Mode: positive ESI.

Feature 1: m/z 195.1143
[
195.114(100.0) [C8H20O3P+ (precursor)]
125.036(11.6) [C3H10O3P+ loss of C5H10]
138.066(10.0)
69.070(8.6) [C5H9+ loss of C3H11O3P]
139.052(6.5) [C4H12O3P+ loss of C4H8]
57.070(5.7) [C4H9+ loss of C4H11O3P]
121.041(4.3)
55.055(3.3) [C4H7+ loss of C4H13O3P]
110.071(3.2)
153.067(2.0) [C5H14O3P+ loss of C3H6]
135.057(1.7)
137.036(1.6) [C4H10O3P+ loss of C4H10]
64.979(1.4)
71.085(1.3) [C5H11+ loss of C3H9O3P]
123.021(1.2) [C3H8O3P+ loss of C5H12]
111.020(1.2) [C2H8O3P+ loss of C6H12]
112.967(1.2)
148.978(1.1)
83.060(1.0)
109.958(1.0)
109.867(1.0)
152.873(0.8)
]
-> Ion C8H20O3P+, likely [M+H]+ of C8H19O3P; structure open. Likely class: Organic phosphonic acids and derivatives. Confidence 0.99. tR 1000 s.
Chance of each structure for C8H19O3P [M+H]+: Octylphosphonic acid, CCCCCCCCP(=O)(O)O, p=27% | 6-methylheptylphosphonic acid, CC(C)CCCCCP(=O)(O)O, p=3% | none of these, p=70%

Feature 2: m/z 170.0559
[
170.056(100.0) [C6H8N3O3+ (precursor)]
87.019(51.1) [C2H3N2O2+ loss of C4H5NO]
84.045(41.4) [C4H6NO+ loss of C2H2N2O2]
127.050(28.7) [C5H7N2O2+ loss of HNCO]
130.025(26.0) [C3H4N3O3+ loss of C3H4]
93.057(23.7)
56.013(21.6) [C2H2NO+ loss of C4H6N2O2]
69.993(16.2) [C2NO2+ loss of C4H8N2O]
58.065(14.4) [C3H8N+ loss of C3N2O3]
92.050(13.6)
128.951(12.8)
146.961(9.5)
53.003(3.4) [C3HO+ loss of C3H7N3O2]
55.935(2.9)
51.928(1.6)
62.045(1.6)
53.940(1.4)
]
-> Ion formula C6H8N3O3+; adduct and structure open. Confidence 1.00. tR 1079 s.

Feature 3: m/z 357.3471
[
357.347(100.0) [C21H45N2O2+ (precursor)]
296.295(74.3) [C19H38NO+ loss of C2H7NO]
57.070(17.7) [C4H9+]
71.086(11.9) [C5H11+]
85.101(5.4) [C6H13+]
58.065(4.1) [C3H8N+]
92.095(2.8)
]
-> Ion C21H45N2O2+, likely [M+H]+ of C21H44N2O2; structure open. Confidence 0.98. tR 1076 s.
Chance of each structure for C21H44N2O2 [M+H]+: 3-(hexadecanoylamino)-N,N-dimethylpropan-1-amine oxide, CCCCCCCCCCCCCCCC(=O)NCCC[N+](C)(C)[O-], p=21% | N-[3-(2-hydroxyethylamino)propyl]hexadecanamide, CCCCCCCCCCCCCCCC(=O)NCCCNCCO, p=3% | none of these, p=76%

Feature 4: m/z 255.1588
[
195.138(100.0) [C12H19O2+ loss of C2H4O2]
255.158(28.0) [C14H23O4+ (precursor)]
57.070(15.9) [C4H9+ loss of C10H14O4]
109.101(7.2) [C8H13+ loss of C6H10O4]
237.150(5.0)
139.076(5.0) [C8H11O2+ loss of C6H12O2]
193.158(4.7) [C13H21O+ loss of CH2O3]
149.133(4.6) [C11H17+ loss of C3H6O4]
95.086(4.4) [C7H11+ loss of C7H12O4]
97.967(3.7)
56.023(3.4)
50.036(2.6)
]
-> Ion C14H23O4+, likely [M+H]+ of C14H22O4; structure open. Confidence 0.87. tR 1044 s.

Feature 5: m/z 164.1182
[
164.118(100.0) [C9H14N3+ (precursor)]
123.092(34.1) [C7H11N2+ loss of C2H3N]
82.065(30.4) [C5H8N+ loss of C4H6N2]
55.055(9.7) [C4H7+ loss of C5H7N3]
113.964(1.9)
131.975(1.5)
54.034(1.1)
83.027(0.9)
72.937(0.8)
102.984(0.8)
101.025(0.8)
]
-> Ion formula C9H14N3+; adduct and structure open. Confidence 1.00. tR 15 s.

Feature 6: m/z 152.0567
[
152.057(100.0) [C5H6N5O+ (precursor)]
135.030(10.8) [C5H3N4O+ loss of NH3]
110.035(9.1) [C4H4N3O+ loss of CH2N2]
128.045(4.2)
109.051(1.1) [C4H5N4+ loss of HNCO]
101.025(0.8)
129.020(0.7)
134.046(0.6) [C5H4N5+ loss of H2O]
134.060(0.6)
]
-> Putatively guanine (C5H5N5O, [M+H]+): Nc1nc2nc[nH]c2c(=O)[nH]1. Compound class: Organoheterocyclic compounds > Imidazopyrimidines. tR 115 s.

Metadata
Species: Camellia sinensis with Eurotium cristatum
Study design: Solid-state fermentation of Fuzhuan brick tea with Eurotium cristatum was followed over several days under different temperatures and moisture contents. The design compares fermentation time, temperature and initial moisture, with blanks, media controls and QC runs.
Sample metadata: medium: 26% initial moisture; setting: 25 C fermentation temperature; time: day 5
Study: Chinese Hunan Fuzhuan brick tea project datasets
Tags: dark tea, solid fermentation, Fuzhuan brick tea
